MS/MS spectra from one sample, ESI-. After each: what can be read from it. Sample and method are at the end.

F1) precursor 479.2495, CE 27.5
- Large, >15%: 59.0138 [C2H3O2-]
- Small, <15%: 87.0451 [C4H7O2-]
Interpretation: Ion formula C22H39O11-; adduct and structure open.

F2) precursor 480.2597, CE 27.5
- Large, >15%: 102.0561 [C4H8NO2-] 173.0453 [C7H9O5-] 351.2177 480.2599 [precursor]
- Small, <15%: 93.0345 [C6H5O-] 99.0452 [C5H7O2-] 128.0354 [C5H6NO3-] 137.0973 [C9H13O-] 183.0895 462.2480
Interpretation: Ion formula C25H38NO8-; adduct and structure open.

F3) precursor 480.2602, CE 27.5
- Large, >15%: 102.0561 [C4H8NO2-] 128.0353 [C5H6NO3-] 480.2600 [precursor]
- Small, <15%: 59.0138 [C2H3O2-] 84.0455 [C4H6NO-] 99.0452 [C5H7O2-] 137.0972 [C9H13O-] 146.0459 [C5H8NO4-] 289.2184 [C19H29O2-] 351.2181 [C20H31O5-]
Interpretation: C25H38NO8-; most likely C25H39NO8 as [M-H]-. No structure assigned.

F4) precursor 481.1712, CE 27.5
- Large, >15%: 93.0345 [C6H5O-] 173.0454 [C7H9O5-]
- Small, <15%: 57.0345 [C3H5O-] 59.0138 [C2H3O2-] 67.0189 [C4H3O-] 99.0452 [C5H7O2-] 111.0452 [C6H7O2-] 134.0374 137.0244 [C7H5O3-] 178.0270
Interpretation: C23H29O11-; most likely C23H30O11 as [M-H]-. No structure assigned. Class: Organooxygen compounds.

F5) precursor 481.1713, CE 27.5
- Large, >15%: 134.0373 [C8H6O2-•] 153.0557 [C8H9O3-] 178.0270 [C9H6O4-•] 307.1184
- Small, <15%: 97.0658 [C6H9O-] 123.0452 [C7H7O2-] 135.0457 [C8H7O2-] 173.0453 [C7H9O5-] 177.0193 [C9H5O4-] 481.1703 [precursor]
Interpretation: C23H29O11-; most likely C23H30O11 as [M-H]-. No structure assigned.

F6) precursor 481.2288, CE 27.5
- Large, >15%: 201.1131 [C10H17O4-] 209.1181 [C12H17O3-] 227.1288 [C12H19O4-] 253.0927
- Small, <15%: 59.0138 [C2H3O2-] 71.0138 [C3H3O2-] 89.0246 [C3H5O3-] 101.0245 [C4H5O3-] 210.1214
Interpretation: C21H37O12-; most likely C21H38O12 as [M-H]-. No structure assigned.

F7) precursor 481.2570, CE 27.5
- Large, >15%: 78.9590 [O3P-] 152.9958 [C3H6O5P-] 171.0065 [C3H8O6P-] 245.0428 253.2171 481.2556 [precursor]
- Small, <15%: 96.9601 96.9694 [H2O4P-] 227.0319
Interpretation: [M-H]- of LPG 16:1, C22H43O9P (rule-based lipid annotation).

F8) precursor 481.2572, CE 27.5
- Large, >15%: 78.9590 [O3P-] 152.9958 [C3H6O5P-] 171.0063 [C3H8O6P-] 245.0430 253.2171 481.2568 [precursor]
- Small, <15%: 227.0322 409.3096
Interpretation: LPG 16:1, C22H43O9P, [M-H]-; lysophosphatidylglycerol by its class-specific fragments. The chain is known only by its carbons and double bonds.

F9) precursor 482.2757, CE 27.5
- Large, >15%: 102.0561 [C4H8NO2-] 128.0354 [C5H6NO3-] 146.0459 [C5H8NO4-] 482.2757 [precursor]
- Small, <15%: 99.9258 169.1235 [C10H17O2-] 309.2439 [C19H33O3-] 353.2327 464.2651
Interpretation: C25H40NO8-; most likely C25H41NO8 as [M-H]-. No structure assigned.

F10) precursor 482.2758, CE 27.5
- Large, >15%: 102.0561 [C4H8NO2-] 128.0354 [C5H6NO3-] 146.0459 [C5H8NO4-] 482.2757 [precursor]
- Small, <15%: 84.0453 [C4H6NO-] 353.2330 464.2642
Interpretation: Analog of Glu-CA (CC(CCC(=O)NC(CCC(=O)O)C(=O)O)C1CCC2C3C(O)CC4CC(O)CCC4(C)C3CC(O)C12C); mass difference -54.0470, -C4H6. Likely C25H41NO8, observed as [M-H]-. The link is tentative.

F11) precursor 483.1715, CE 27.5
- Large, >15%: 97.0659 [C6H9O-] 159.0662 [C7H11O4-] 183.0661 [C9H11O4-] 261.0977 321.1188 483.1715 [precursor]
- Small, <15%: 59.0138 [C2H3O2-] 71.0138 [C3H3O2-] 89.0244 [C3H5O3-] 115.0764 [C6H11O2-]
Interpretation: C19H31O14-; most likely C19H32O14 as [M-H]-. No structure assigned.

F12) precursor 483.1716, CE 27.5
- Large, >15%: 97.0658 [C6H9O-] 159.0662 [C7H11O4-] 183.0662 [C9H11O4-] 261.0978 321.1188 483.1716 [precursor]
- Small, <15%: 59.0138 [C2H3O2-] 71.0138 [C3H3O2-] 89.0244 [C3H5O3-] 115.0765 [C6H11O2-]
Interpretation: C19H31O14-; most likely C19H32O14 as [M-H]-. No structure assigned.

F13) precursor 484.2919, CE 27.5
- Large, >15%: 102.0561 [C4H8NO2-] 128.0354 [C5H6NO3-] 146.0459 [C5H8NO4-] 484.2915 [precursor]
- Small, <15%: 61.9883 161.0242 [C9H5O3-] 171.1392 [C10H19O2-] 311.2605 [C19H35O3-] 355.2486 466.2802
Interpretation: C25H42NO8-; most likely C25H43NO8 as [M-H]-. No structure assigned.

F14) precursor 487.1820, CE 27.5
- Large, >15%: 59.0138 [C2H3O2-] 71.0138 [C3H3O2-] 73.0294 [C3H5O2-] 83.0139 [C4H3O2-] 101.0244 [C4H5O3-] 161.0457 [C6H9O5-] 443.1921
- Small, <15%: 89.0244 [C3H5O3-] 113.0244 [C5H5O3-] 221.1178
Interpretation: C22H31O12-; most likely C22H32O12 as [M-H]-. No structure assigned.

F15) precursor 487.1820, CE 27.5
- Large, >15%: 59.0138 [C2H3O2-] 71.0138 [C3H3O2-] 73.0294 [C3H5O2-] 83.0138 [C4H3O2-] 101.0244 [C4H5O3-] 443.1913
- Small, <15%: 89.0243 [C3H5O3-] 113.0246 [C5H5O3-] 161.0455 [C6H9O5-] 401.1807
Interpretation: C22H31O12-; most likely C22H32O12 as [M-H]-. No structure assigned.

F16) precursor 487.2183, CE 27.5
- Large, >15%: 59.0138 [C2H3O2-] 153.0921 [C9H13O2-] 367.1759
- Small, <15%: 71.0138 [C3H3O2-] 73.0294 [C3H5O2-] 101.0245 [C4H5O3-] 113.0244 [C5H5O3-] 152.0843 205.1231 427.1972
Interpretation: Ion formula C23H35O11-; adduct and structure open.

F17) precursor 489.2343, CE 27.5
- Large, >15%: 59.0138 [C2H3O2-]
- Small, <15%: 187.1125
Interpretation: Ion formula C23H37O11-; adduct and structure open.

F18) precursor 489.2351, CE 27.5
- Large, >15%: 59.0138 [C2H3O2-]
- Small, <15%: 61.9882 71.0139 [C3H3O2-] 101.0244 [C4H5O3-] 445.1975
Interpretation: Ion formula C23H37O11-; adduct and structure open.

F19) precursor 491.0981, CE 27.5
- Large, >15%: 135.0452 [C8H7O2-] 161.0244 [C9H5O3-] 179.0350 [C9H7O4-] 267.0661 311.0560
- Small, <15%: 133.0297 [C8H5O2-]
Interpretation: C26H19O10-; most likely C26H20O10 as [M-H]-. No structure assigned.
Structure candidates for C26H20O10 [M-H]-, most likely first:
O=C(C=Cc1ccc2c(c1)OC(C(=O)O)C(c1ccc(O)c(O)c1)O2)OC=Cc1ccc(O)c(O)c1, p=9%
O=C(O)C=Cc1ccc2c(c1)OC(c1cc(O)c(O)cc1C=CC(=O)O)C(c1ccc(O)c(O)c1)O2, p=6%
O=C(C=Cc1ccc2c(c1)OC(c1ccc(O)c(O)c1)C(C(=O)O)O2)OC=Cc1ccc(O)c(O)c1, p=5%
O=C(O)C=Cc1ccc(OC2Oc3ccc(C=CC(=O)O)cc3OC2c2ccc(O)c(O)c2)c(O)c1, p=4%
not listed, p=76%

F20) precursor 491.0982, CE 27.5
- Large, >15%: 135.0452 [C8H7O2-] 161.0243 [C9H5O3-] 179.0349 [C9H7O4-]
- Small, <15%: 133.0295 [C8H5O2-] 149.0245 [C8H5O3-] 267.0661 311.0560
Interpretation: C26H19O10-; most likely C26H20O10 as [M-H]-. No structure assigned.
Structure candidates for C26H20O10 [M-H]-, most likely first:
O=C(C=Cc1ccc2c(c1)OC(C(=O)O)C(c1ccc(O)c(O)c1)O2)OC=Cc1ccc(O)c(O)c1, p=9%
O=C(O)C=Cc1ccc2c(c1)OC(c1cc(O)c(O)cc1C=CC(=O)O)C(c1ccc(O)c(O)c1)O2, p=6%
O=C(C=Cc1ccc2c(c1)OC(c1ccc(O)c(O)c1)C(C(=O)O)O2)OC=Cc1ccc(O)c(O)c1, p=5%
O=C(O)C=Cc1ccc(OC2Oc3ccc(C=CC(=O)O)cc3OC2c2ccc(O)c(O)c2)c(O)c1, p=4%
not listed, p=76%

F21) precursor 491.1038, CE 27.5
- Large, >15%: 60.9930 [CHO3-] 88.9880 [C2HO4-] 123.0452 [C7H7O2-] 153.0558 [C8H9O3-]
- Small, <15%: 59.0137 [C2H3O2-] 357.1188
Interpretation: Best formula C19H24O15 as [M-H]-; not identified further.

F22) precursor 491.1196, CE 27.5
- Large, >15%: 135.0452 [C8H7O2-] 179.0349 [C9H7O4-]
- Small, <15%: 59.0138 [C2H3O2-] 61.9883 96.9600 209.1182 [C12H17O3-]
Interpretation: C23H23O12-; most likely C23H24O12 as [M-H]-. No structure assigned.
Structure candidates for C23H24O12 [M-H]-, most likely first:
COc1cc(C(=O)OCC2OC(Oc3ccc(C=CC(=O)O)cc3O)C(O)C(O)C2O)ccc1O (in silico), p=18%
not listed, p=82%

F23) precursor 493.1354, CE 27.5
- Large, >15%: 59.0138 [C2H3O2-] 109.0295 [C6H5O2-] 123.0088 124.0167 [C6H4O3-•] 138.0323 [C7H6O3-•] 167.0349 [C8H7O4-] 181.0506 [C9H9O4-] 311.0768 433.1135 493.1352 [precursor]
Interpretation: Ion formula C23H25O12-; adduct and structure open. Class: Tannins.

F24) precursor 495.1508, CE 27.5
- Large, >15%: 123.0452 [C7H7O2-] 153.0557 [C8H9O3-] 197.0454 [C9H9O5-] 341.0873
- Small, <15%: 71.0138 [C3H3O2-] 121.0295 [C7H5O2-] 182.0220 183.0658 311.0768 326.0644
Interpretation: Ion formula C23H27O12-; adduct and structure open. Class: Tannins.

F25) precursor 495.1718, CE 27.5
- Large, >15%: 59.0138 [C2H3O2-] 88.9880 [C2HO4-] 127.0766 [C7H11O2-] 161.0819 [C7H13O4-] 171.0661 [C8H11O4-] 203.0928 [C9H15O5-] 333.1190 495.1699 [precursor]
- Small, <15%: 99.0452 [C5H7O2-] 103.0040 [C3H3O4-]
Interpretation: Ion formula C20H31O14-; adduct and structure open.

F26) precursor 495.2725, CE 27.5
- Large, >15%: 78.9590 [O3P-] 152.9958 [C3H6O5P-] 171.0063 [C3H8O6P-] 245.0429 267.2326 281.2484 495.2726 [precursor]
- Small, <15%: 227.0328 [C6H12O7P-] 477.2614
Interpretation: Lipid: LPG 17:1 (C23H45O9P, [M-H]-). Double-bond position and branching are not determined.

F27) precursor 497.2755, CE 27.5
- Large, >15%: 59.0138 [C2H3O2-] 71.0138 [C3H3O2-] 73.0294 [C3H5O2-] 101.0244 [C4H5O3-] 455.2646 497.2753 [precursor]
- Small, <15%: 83.0139 [C4H3O2-] 275.2013 293.2120 437.2536
Interpretation: Ion formula C26H41O9-; adduct and structure open.

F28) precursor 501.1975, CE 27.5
- Large, >15%: 57.0345 [C3H5O-] 59.0138 [C2H3O2-] 71.0138 [C3H3O2-] 99.0452 [C5H7O2-] 101.0244 [C4H5O3-] 125.0244 [C6H5O3-] 161.0454 [C6H9O5-] 357.1553 399.1659 501.1974 [precursor]
Interpretation: C23H33O12-; most likely C23H34O12 as [M-H]-. No structure assigned. Class: Saccharolipids.

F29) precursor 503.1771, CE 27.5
- Large, >15%: 59.0138 [C2H3O2-] 71.0138 [C3H3O2-] 73.0295 [C3H5O2-] 101.0244 [C4H5O3-] 459.1871
- Small, <15%: 83.0139 [C4H3O2-] 89.0244 [C3H5O3-] 113.0244 [C5H5O3-] 161.0458 [C6H9O5-] 221.1186 [C13H17O3-]
Interpretation: C22H31O13-; most likely C22H32O13 as [M-H]-. No structure assigned.

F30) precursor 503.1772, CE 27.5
- Large, >15%: 59.0138 [C2H3O2-] 71.0138 [C3H3O2-] 73.0294 [C3H5O2-] 101.0244 [C4H5O3-] 459.1865
- Small, <15%: 83.0138 [C4H3O2-] 89.0244 [C3H5O3-] 113.0243 [C5H5O3-] 161.0456 [C6H9O5-] 417.1776 [C19H29O10- loss of C3H2O3]
Interpretation: C22H31O13-; most likely C22H32O13 as [M-H]-. No structure assigned.

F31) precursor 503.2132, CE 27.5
- Large, >15%: 59.0138 [C2H3O2-]
- Small, <15%: 71.0138 [C3H3O2-] 73.0295 [C3H5O2-] 101.0246 [C4H5O3-]
Interpretation: Ion formula C23H35O12-; adduct and structure open. Class: Fatty Acyls.

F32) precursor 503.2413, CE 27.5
- Large, >15%: 78.9590 [O3P-] 152.9958 [C3H6O5P-] 171.0063 [C3H8O6P-] 231.2117 [C17H27-] 245.0430 275.2013 503.2396 [precursor]
- Small, <15%: 277.2175 [C18H29O2-] 278.2201
Interpretation: LPG 18:4, C24H41O9P, [M-H]-; lysophosphatidylglycerol by its class-specific fragments. Double-bond position and branching are not determined.

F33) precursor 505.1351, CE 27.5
- Large, >15%: 134.0374 [C8H6O2-•] 149.0607 [C9H9O2-] 153.0193 [C7H5O4-] 167.0348 [C8H7O4-] 178.0270 [C9H6O4-•] 192.0428 [C10H8O4-•] 193.0504 [C10H9O4-] 297.0613 311.0769 505.1367 [precursor]
Interpretation: Ion formula C24H25O12-; adduct and structure open.

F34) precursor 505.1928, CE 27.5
- Large, >15%: 59.0138 [C2H3O2-] 71.0138 [C3H3O2-] 461.2029
- Small, <15%: 73.0295 [C3H5O2-] 89.0244 [C3H5O3-] 101.0244 [C4H5O3-] 113.0244 [C5H5O3-] 161.0455 [C6H9O5-] 357.1923 [C18H29O7-] 375.2018
Interpretation: C22H33O13-; most likely C22H34O13 as [M-H]-. No structure assigned.

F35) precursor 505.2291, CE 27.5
- Large, >15%: 59.0138 [C2H3O2-]
- Small, <15%: 71.0138 [C3H3O2-] 73.0296 [C3H5O2-] 101.0245 [C4H5O3-] 113.0245 [C5H5O3-] 385.1868 445.2072
Interpretation: Ion formula C23H37O12-; adduct and structure open.

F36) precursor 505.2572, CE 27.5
- Large, >15%: 152.9958 [C3H6O5P-] 277.2170 505.2568 [precursor]
- Small, <15%: 78.9590 [O3P-] 278.2205
Interpretation: Lipid: LPG 18:3 (C24H43O9P, [M-H]-).

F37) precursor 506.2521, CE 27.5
- Large, >15%: 78.9590 [O3P-] 196.0377 [C9H8O5-•] 209.1181 [C12H17O3-] 291.1964 309.2071 506.2518 [precursor]
- Small, <15%: 140.0120 [C2H7NO4P-] 161.0244 [C9H5O3-] 165.1284 [C11H17O-] 247.2070 [C17H27O-]
Interpretation: Ion formula C23H41NO9P-; adduct and structure open. Class: Glycerophospholipids.

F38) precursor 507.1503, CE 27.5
- Large, >15%: 123.0452 [C7H7O2-] 153.0557 [C8H9O3-] 167.0349 [C8H7O4-] 311.0770 353.0873 447.1295
- Small, <15%: 59.0138 [C2H3O2-] 91.0189 152.0116 465.1402
Interpretation: Ion formula C24H27O12-; adduct and structure open.

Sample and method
Source given for the study: Canna indica
MS platform: Q Exactive
Study: Reference metabolome of Canna indica, several tissues, redundant spectra removed
